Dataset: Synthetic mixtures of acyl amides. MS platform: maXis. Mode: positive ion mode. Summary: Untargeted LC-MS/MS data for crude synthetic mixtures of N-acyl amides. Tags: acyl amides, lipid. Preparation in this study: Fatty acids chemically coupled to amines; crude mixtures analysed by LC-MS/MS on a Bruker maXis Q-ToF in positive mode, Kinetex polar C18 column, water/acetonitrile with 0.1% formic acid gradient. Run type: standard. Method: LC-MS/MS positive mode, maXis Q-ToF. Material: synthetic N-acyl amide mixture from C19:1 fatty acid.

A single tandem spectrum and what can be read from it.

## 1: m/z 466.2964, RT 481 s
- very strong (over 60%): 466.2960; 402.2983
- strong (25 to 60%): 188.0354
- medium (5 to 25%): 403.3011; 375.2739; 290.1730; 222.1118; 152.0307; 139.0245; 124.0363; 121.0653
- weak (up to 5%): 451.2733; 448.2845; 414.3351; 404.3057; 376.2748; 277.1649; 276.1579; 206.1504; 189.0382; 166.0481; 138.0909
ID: C24H45NNaO4S+; most likely C24H45NO4S as [M+Na]+. No structure assigned. Likely class: Carboxylic acids and derivatives. Another ion of the same compound would help confirm this.
